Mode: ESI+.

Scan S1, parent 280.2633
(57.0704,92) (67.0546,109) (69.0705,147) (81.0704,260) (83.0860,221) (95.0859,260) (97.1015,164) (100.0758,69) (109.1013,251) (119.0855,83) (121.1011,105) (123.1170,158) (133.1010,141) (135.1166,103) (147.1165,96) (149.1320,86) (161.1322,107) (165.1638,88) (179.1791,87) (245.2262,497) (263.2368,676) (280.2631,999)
Ion formula C18H34NO+; adduct and structure open. Confidence 1.00. tR 865 s.
Assigned peaks: 57.0704 C4H9+; 67.0546 C5H7+; 69.0705 C5H9+; 81.0704 C6H9+; 83.0860 C6H11+; 95.0859 C7H11+; 97.1015 C7H13+; 100.0758 C5H10NO+; 109.1013 C8H13+; 119.0855 C9H11+; 121.1011 C9H13+; 123.1170 C9H15+; 133.1010 C10H13+; 135.1166 C10H15+; 147.1165 C11H15+; 149.1320 C11H17+; 165.1638 C12H21+; 179.1791 C13H23+; 245.2262 C18H29+ (H2O + NH3 lost); 263.2368 C18H31O+ (NH3 lost); 280.2631 C18H34NO+ precursor

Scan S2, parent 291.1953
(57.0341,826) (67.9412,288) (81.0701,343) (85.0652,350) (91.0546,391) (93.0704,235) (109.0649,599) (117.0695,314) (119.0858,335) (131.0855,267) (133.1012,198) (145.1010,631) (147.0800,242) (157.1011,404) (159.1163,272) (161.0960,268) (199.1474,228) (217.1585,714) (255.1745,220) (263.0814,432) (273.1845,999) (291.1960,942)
Ion formula C18H27O3+; adduct and structure open. Confidence 1.00. tR 867 s.
Assigned peaks: 57.0341 C3H5O+; 81.0701 C6H9+; 85.0652 C5H9O+; 91.0546 C7H7+; 93.0704 C7H9+; 109.0649 C7H9O+; 117.0695 C9H9+; 119.0858 C9H11+; 131.0855 C10H11+; 133.1012 C10H13+; 145.1010 C11H13+; 147.0800 C10H11O+; 157.1011 C12H13+; 159.1163 C12H15+; 161.0960 C11H13O+; 199.1474 C15H19+ (C3H8O3 lost); 217.1585 C15H21O+ (C3H6O2 lost); 255.1745 C18H23O+ (2 H2O lost); 273.1845 C18H25O2+ (H2O lost); 291.1960 C18H27O3+ precursor

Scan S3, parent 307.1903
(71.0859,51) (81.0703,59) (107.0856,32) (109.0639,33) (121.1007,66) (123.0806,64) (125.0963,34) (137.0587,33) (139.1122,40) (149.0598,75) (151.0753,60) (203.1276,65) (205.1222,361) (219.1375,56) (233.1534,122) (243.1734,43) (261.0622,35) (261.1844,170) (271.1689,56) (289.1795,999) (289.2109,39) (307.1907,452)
Likely formula C18H26O4 ([M+H]+, ion C18H27O4+). Confidence 0.91. tR 868 s.
Assigned peaks: 71.0859 C5H11+; 81.0703 C6H9+; 121.1007 C9H13+; 123.0806 C8H11O+; 139.1122 C9H15O+; 149.0598 C9H9O2+; 151.0753 C9H11O2+; 203.1276 C10H19O4+; 205.1222 C13H17O2+; 219.1375 C14H19O2+ (C4H8O2 lost); 233.1534 C15H21O2+ (C3H6O2 lost); 243.1734 C17H23O+ (CH2O2 + H2O lost); 261.1844 C17H25O2+ (CH2O2 lost); 271.1689 C18H23O2+ (2 H2O lost); 289.1795 C18H25O3+ (H2O lost); 307.1907 C18H27O4+ precursor
Structure candidates for C18H26O4 [M+H]+, most likely first: 10-(2-ethylphenoxy)-10-oxodecanoic acid, CCc1ccccc1OC(=O)CCCCCCCCC(=O)O, p=0.45; none of these, p=0.55

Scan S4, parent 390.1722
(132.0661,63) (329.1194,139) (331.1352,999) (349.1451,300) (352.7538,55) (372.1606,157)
No annotation. tR 868 s.

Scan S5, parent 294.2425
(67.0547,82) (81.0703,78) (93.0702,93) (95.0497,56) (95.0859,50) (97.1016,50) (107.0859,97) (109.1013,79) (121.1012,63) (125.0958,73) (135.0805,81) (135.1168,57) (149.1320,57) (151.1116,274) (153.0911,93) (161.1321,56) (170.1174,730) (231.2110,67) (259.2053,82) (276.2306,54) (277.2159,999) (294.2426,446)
Ion formula C18H32NO2+; adduct and structure open. Confidence 0.98. tR 874 s.
Assigned peaks: 67.0547 C5H7+; 81.0703 C6H9+; 93.0702 C7H9+; 95.0497 C6H7O+; 95.0859 C7H11+; 97.1016 C7H13+; 107.0859 C8H11+; 109.1013 C8H13+; 121.1012 C9H13+; 125.0958 C8H13O+; 135.0805 C9H11O+; 135.1168 C10H15+; 149.1320 C11H17+; 151.1116 C10H15O+; 153.0911 C9H13O2+; 161.1321 C12H17+; 170.1174 C9H16NO2+; 231.2110 C17H27+ (CH5NO2 lost); 259.2053 C18H27O+ (H2O + NH3 lost); 277.2159 C18H29O2+ (NH3 lost); 294.2426 C18H32NO2+ precursor

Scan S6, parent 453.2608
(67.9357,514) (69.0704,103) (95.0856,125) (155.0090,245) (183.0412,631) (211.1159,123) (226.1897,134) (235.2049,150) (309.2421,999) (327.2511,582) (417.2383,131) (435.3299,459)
Not annotated. tR 875 s.

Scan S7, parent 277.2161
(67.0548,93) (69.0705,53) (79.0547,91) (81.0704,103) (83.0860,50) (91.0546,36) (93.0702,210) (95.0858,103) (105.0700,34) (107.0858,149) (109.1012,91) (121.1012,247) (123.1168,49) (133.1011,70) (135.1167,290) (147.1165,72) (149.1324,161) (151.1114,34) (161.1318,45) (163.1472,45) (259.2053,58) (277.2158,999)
Ion formula C18H29O2+; adduct and structure open. Confidence 1.00. tR 876 s.
Assigned peaks: 67.0548 C5H7+; 69.0705 C5H9+; 79.0547 C6H7+; 81.0704 C6H9+; 83.0860 C6H11+; 91.0546 C7H7+; 93.0702 C7H9+; 95.0858 C7H11+; 105.0700 C8H9+; 107.0858 C8H11+; 109.1012 C8H13+; 121.1012 C9H13+; 123.1168 C9H15+; 133.1011 C10H13+; 135.1167 C10H15+; 147.1165 C11H15+; 149.1324 C11H17+; 151.1114 C10H15O+; 161.1318 C12H17+; 163.1472 C12H19+; 259.2053 C18H27O+ (H2O lost); 277.2158 C18H29O2+ precursor

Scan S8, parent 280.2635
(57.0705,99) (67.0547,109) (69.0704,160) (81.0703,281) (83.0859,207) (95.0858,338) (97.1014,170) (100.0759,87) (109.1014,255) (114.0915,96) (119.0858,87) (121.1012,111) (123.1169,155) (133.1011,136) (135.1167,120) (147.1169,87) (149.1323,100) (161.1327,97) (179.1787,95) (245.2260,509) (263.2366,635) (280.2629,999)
Ion formula C18H34NO+; adduct and structure open. Confidence 1.00. tR 877 s.
Assigned peaks: 57.0705 C4H9+; 67.0547 C5H7+; 69.0704 C5H9+; 81.0703 C6H9+; 83.0859 C6H11+; 95.0858 C7H11+; 97.1014 C7H13+; 100.0759 C5H10NO+; 109.1014 C8H13+; 114.0915 C6H12NO+; 119.0858 C9H11+; 121.1012 C9H13+; 123.1169 C9H15+; 133.1011 C10H13+; 135.1167 C10H15+; 147.1169 C11H15+; 149.1323 C11H17+; 179.1787 C13H23+; 245.2260 C18H29+ (H2O + NH3 lost); 263.2366 C18H31O+ (NH3 lost); 280.2629 C18H34NO+ precursor

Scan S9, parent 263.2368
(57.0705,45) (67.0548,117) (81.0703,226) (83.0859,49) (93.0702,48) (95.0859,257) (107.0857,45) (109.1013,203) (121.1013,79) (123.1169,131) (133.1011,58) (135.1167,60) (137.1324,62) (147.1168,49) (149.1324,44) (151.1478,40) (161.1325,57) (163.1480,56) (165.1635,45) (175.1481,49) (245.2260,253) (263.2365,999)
Ion formula C18H31O+; adduct and structure open. Confidence 1.00. tR 879 s.
Assigned peaks: 57.0705 C4H9+; 67.0548 C5H7+; 81.0703 C6H9+; 83.0859 C6H11+; 93.0702 C7H9+; 95.0859 C7H11+; 107.0857 C8H11+; 109.1013 C8H13+; 121.1013 C9H13+; 123.1169 C9H15+; 133.1011 C10H13+; 135.1167 C10H15+; 137.1324 C10H17+; 147.1168 C11H15+; 149.1324 C11H17+; 151.1478 C11H19+; 161.1325 C12H17+; 163.1480 C12H19+; 165.1635 C12H21+ (C6H10O lost); 175.1481 C13H19+ (C5H12O lost); 245.2260 C18H29+ (H2O lost); 263.2365 C18H31O+ precursor

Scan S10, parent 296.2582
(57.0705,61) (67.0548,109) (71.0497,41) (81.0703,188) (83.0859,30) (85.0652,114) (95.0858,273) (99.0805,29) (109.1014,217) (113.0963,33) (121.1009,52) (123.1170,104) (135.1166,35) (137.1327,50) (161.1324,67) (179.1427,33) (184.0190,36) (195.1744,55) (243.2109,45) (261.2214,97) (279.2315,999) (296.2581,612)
Ion formula C18H34NO2+; adduct and structure open. Confidence 1.00. tR 883 s.
Assigned peaks: 57.0705 C4H9+; 67.0548 C5H7+; 71.0497 C4H7O+; 81.0703 C6H9+; 85.0652 C5H9O+; 95.0858 C7H11+; 109.1014 C8H13+; 121.1009 C9H13+; 123.1170 C9H15+; 137.1327 C10H17+; 161.1324 C12H17+; 195.1744 C13H23O+; 243.2109 C18H27+ (2 H2O + NH3 lost); 261.2214 C18H29O+ (H2O + NH3 lost); 279.2315 C18H31O2+ (NH3 lost); 296.2581 C18H34NO2+ precursor

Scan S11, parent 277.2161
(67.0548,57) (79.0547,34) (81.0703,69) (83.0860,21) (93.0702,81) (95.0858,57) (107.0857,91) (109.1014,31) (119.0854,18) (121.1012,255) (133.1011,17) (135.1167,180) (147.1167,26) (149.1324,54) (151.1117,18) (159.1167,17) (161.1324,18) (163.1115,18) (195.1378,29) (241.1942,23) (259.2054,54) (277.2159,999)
Ion formula C18H29O2+; adduct and structure open. Class: Fatty Acyls. Confidence 1.00. tR 896 s.
Assigned peaks: 67.0548 C5H7+; 79.0547 C6H7+; 81.0703 C6H9+; 83.0860 C6H11+; 93.0702 C7H9+; 95.0858 C7H11+; 107.0857 C8H11+; 109.1014 C8H13+; 119.0854 C9H11+; 121.1012 C9H13+; 133.1011 C10H13+; 135.1167 C10H15+; 147.1167 C11H15+; 149.1324 C11H17+; 151.1117 C10H15O+; 159.1167 C12H15+; 161.1324 C12H17+; 163.1115 C11H15O+; 195.1378 C12H19O2+ (C6H10 lost); 241.1942 C18H25+ (2 H2O lost); 259.2054 C18H27O+ (H2O lost); 277.2159 C18H29O2+ precursor

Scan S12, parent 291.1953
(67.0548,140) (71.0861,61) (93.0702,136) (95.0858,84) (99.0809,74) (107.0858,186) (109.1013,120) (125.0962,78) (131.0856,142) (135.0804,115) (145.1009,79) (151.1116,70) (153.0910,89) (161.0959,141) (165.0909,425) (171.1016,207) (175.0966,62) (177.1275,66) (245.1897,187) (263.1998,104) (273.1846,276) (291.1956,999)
Ion formula C18H27O3+; adduct and structure open. Confidence 1.00. tR 897 s.
Assigned peaks: 67.0548 C5H7+; 71.0861 C5H11+; 93.0702 C7H9+; 95.0858 C7H11+; 99.0809 C6H11O+; 107.0858 C8H11+; 109.1013 C8H13+; 125.0962 C8H13O+; 131.0856 C10H11+; 135.0804 C9H11O+; 145.1009 C11H13+; 151.1116 C10H15O+; 153.0910 C9H13O2+; 161.0959 C11H13O+; 165.0909 C10H13O2+; 171.1016 C9H15O3+; 177.1275 C12H17O+; 245.1897 C17H25O+ (CH2O2 lost); 263.1998 C17H27O2+ (CO lost); 273.1846 C18H25O2+ (H2O lost); 291.1956 C18H27O3+ precursor

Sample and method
Organism or sample type: Solanum
Acquired on: Q Exactive Plus
Study design: Herbarium leaf specimens from 15 Solanum species were profiled by untargeted LC-MS/MS. The design is a survey of species chemistry, with no treatment groups.
Preparation in this study: Herbarium plant material extracted; LC-MS/MS on Q Exactive Plus in positive mode.
Sample: method: positive mode, Q Exactive Plus; material: herbarium plant specimen
Dataset: RFA Herbarium Solanum samples 2018
MassIVE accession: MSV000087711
